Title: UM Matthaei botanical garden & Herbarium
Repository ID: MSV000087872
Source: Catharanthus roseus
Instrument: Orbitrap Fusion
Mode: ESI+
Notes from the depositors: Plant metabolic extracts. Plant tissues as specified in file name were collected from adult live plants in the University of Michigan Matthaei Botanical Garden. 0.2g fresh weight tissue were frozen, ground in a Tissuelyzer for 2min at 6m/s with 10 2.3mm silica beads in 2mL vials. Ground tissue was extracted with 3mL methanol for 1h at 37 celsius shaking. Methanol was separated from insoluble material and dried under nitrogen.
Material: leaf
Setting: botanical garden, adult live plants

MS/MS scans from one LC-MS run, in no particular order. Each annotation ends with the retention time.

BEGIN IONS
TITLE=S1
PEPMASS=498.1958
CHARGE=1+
136.0754 8 C8H10NO+
151.0388 7 C8H7O3+
154.0860 11 C8H12NO2+
165.0543 71 C9H9O3+
183.0648 6 C9H11O4+
216.0650 5 C12H10NO3+
234.0755 100 C12H12NO4+
258.1119 5 C15H16NO3+
286.1069 21
304.1173 31 C14H19NNaO5+
318.1326 7 C15H21NNaO5+
END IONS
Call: Composition C21H33NNaO11+; not identified further. Another ion of the same compound would help confirm this. Estimated probability 0.95. It comes off at 4.9 min.

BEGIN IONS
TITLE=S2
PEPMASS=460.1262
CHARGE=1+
124.0392 18 C6H6NO2+
228.0319 44 C9H10NO4S+
252.0682 32 C12H14NO3S+
280.0631 6 C13H14NO4S+
298.0736 100 C13H16NO5S+
END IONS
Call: Ion C19H26NO10S+, likely [M+H]+ of C19H25NO10S; structure open. Likely class: Carboxylic acids and derivatives. Estimated probability 0.99. It comes off at 4.6 min.
Ranked candidates for C19H25NO10S [M+H]+: C=CC1C(OC2OC(CO)C(O)C(O)C2O)OC=C2C(=O)N3C(CC21)SCC3C(=O)O (in silico), p=22% | other, p=78%

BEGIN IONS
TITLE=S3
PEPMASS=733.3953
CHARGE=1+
144.0808 3 C10H10N+
169.0757 11 C11H9N2+
170.0961 5 C12H12N+
185.1075 5 C12H13N2+
251.1531 6
277.1694 15 C19H21N2+
404.2004 3 C29H26NO+
464.2682 6 C31H34N3O+
469.2325 68 C26H33N2O6+
483.2467 12
565.3268 4 C33H45N2O6+
626.3204 8 C37H44N3O6+
673.3743 7 C42H49N4O4+
733.3949 100 precursor
END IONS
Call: Ion C44H53N4O6+, likely [M+H]+ of C44H52N4O6; structure open. Estimated probability 0.93. It comes off at 5.3 min.

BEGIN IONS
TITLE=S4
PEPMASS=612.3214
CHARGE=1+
71.0497 4 C4H7O+
107.0856 9 C8H11+
109.1012 10 C8H13+
111.0806 18 C7H11O+
125.0960 14 C8H13O+
145.1010 9 C11H13+
147.1165 29 C11H15+
153.1271 8 C10H17O+
159.1165 5 C12H15+
189.1634 18 C14H21+
191.1790 4 C14H23+
207.1740 5 C14H23O+
217.1582 38 C15H21O+
235.1687 84 C15H23O2+
253.1792 100 C15H25O3+
397.2218 5
END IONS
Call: Ion C27H50NO14+, likely [M+NH4]+ of C27H46O14; structure open. Estimated probability 0.99. It comes off at 4.6 min.

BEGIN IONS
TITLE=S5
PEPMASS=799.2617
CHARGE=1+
179.0308 6 C7H8NaO4+
249.0732 18 C11H14NaO5+
255.0836 9 C10H16NaO6+
283.0788 5 C11H16NaO7+
411.0698 5
411.1248 100
439.1201 27
481.1683 7 C21H30NaO11+
567.0821 4
567.1664 32 C24H32NaO14+
637.2083 10 C28H38NaO15+
643.2184 25 C27H40NaO16+
747.4562 4
799.2601 65 precursor
END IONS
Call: Composition C34H48NaO20+; not identified further. Likely class: Prenol lipids. Estimated probability 0.94. It comes off at 5.3 min.

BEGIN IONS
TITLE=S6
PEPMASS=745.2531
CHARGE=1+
59.0499 6 C3H7O+
95.0494 6 C6H7O+
107.0493 38 C7H7O+
109.0285 14 C6H5O2+
125.0234 13 C6H5O3+
139.0387 29 C7H7O3+
149.0595 20 C9H9O2+
151.0387 48 C8H7O3+
153.0545 9 C8H9O3+
165.0543 45 C9H9O3+
167.0702 11 C9H11O3+
177.0543 100 C10H9O3+
195.0649 49 C10H11O4+
209.0805 70 C11H13O4+
213.0754 17 C10H13O5+
339.1057 7
END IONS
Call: Composition C33H45O19+; not identified further. Estimated probability 0.94. It comes off at 4.8 min.

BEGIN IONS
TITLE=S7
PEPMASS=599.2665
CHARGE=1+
201.0365 8 C6H10NaO6+
203.0521 68 C6H12NaO6+
257.1506 13 C15H22NaO2+
419.2018 5
437.2137 100 C21H34NaO8+
599.2661 48 precursor
END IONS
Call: Ion C27H44NaO13+, likely [M+Na]+ of C27H44O13; structure open. Likely class: Prenol lipids. Estimated probability 0.99. It comes off at 4.9 min.

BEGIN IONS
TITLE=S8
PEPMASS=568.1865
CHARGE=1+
107.0493 56 C7H7O+
109.0287 7 C6H5O2+
139.0387 17 C7H7O3+
149.0595 9 C9H9O2+
151.0387 16 C8H7O3+
165.0543 54 C9H9O3+
167.0698 5 C9H11O3+
177.0543 76 C10H9O3+
195.0648 20 C10H11O4+
209.0805 100 C11H13O4+
227.0908 46 C11H15O5+
313.0548 4 C13H13O9+
319.0647 4 C12H15O10+
339.0697 7
357.0813 9 C15H17O10+
389.1068 28 C16H21O11+
END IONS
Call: Tentative composition C22H34NO16+. Estimated probability 0.73. It comes off at 4.5 min.

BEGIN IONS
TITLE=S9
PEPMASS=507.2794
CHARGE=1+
97.0284 7 C5H5O2+
99.0807 6 C6H11O+
107.0858 4 C8H11+
115.0391 16 C5H7O3+
121.1010 8 C9H13+
133.0493 15 C5H9O4+
177.1634 100 C13H21+
195.1739 20 C13H23O+
213.1845 40 C13H25O2+
END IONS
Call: Composition C24H43O11+; not identified further. Likely class: Prenol lipids. Estimated probability 1.00. It comes off at 4.4 min.

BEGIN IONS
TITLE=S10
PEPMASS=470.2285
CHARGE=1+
98.0604 3 C5H8NO+
116.0706 4 C5H10NO2+
118.0863 6 C5H12NO2+
232.0968 6 C13H14NO3+
282.1331 1 C14H20NO5+
290.1176 3 C19H16NO2+
293.1287 3 C18H17N2O2+
307.1443 2 C19H19N2O2+
321.1592 4 C20H21N2O2+
322.1437 1 C20H20NO3+
335.1383 27 C20H19N2O3+
352.1717 5
353.1852 13 C21H25N2O3+
367.1647 4 C21H23N2O4+
374.1887 2
375.1741 1
389.1860 2 C24H25N2O3+
392.1960 6 C23H26N3O3+
402.1810 6 C24H24N3O3+
406.2122 3 C24H28N3O3+
407.1923 1
420.1904 9 C24H26N3O4+
424.2212 1
434.2104 1
452.2188 6 C25H30N3O5+
470.2283 100 precursor
END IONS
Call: Ion C25H32N3O6+, likely [M+H]+ of C25H31N3O6; structure open. Estimated probability 0.84. It comes off at 4.5 min.

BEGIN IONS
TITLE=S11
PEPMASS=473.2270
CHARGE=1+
204.1016 66 C12H14NO2+
325.0224 3
353.1874 3 C21H25N2O3+
413.2062 51 C23H29N2O5+
455.2193 5 C25H31N2O6+
473.2284 100 precursor
END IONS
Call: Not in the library, but it fragments like Vindoline (CCC12C=CCN3CCC4(c5ccc(OC)cc5N(C)C4C(O)(C(=O)OC)C1OC(C)=O)C32) offset by +15.9949 = +O. Formula C25H32N2O7, [M+H]+. Likely change: an extra oxygen (hydroxylated or oxidized form). Treat the relationship as a lead only. It comes off at 4.7 min.
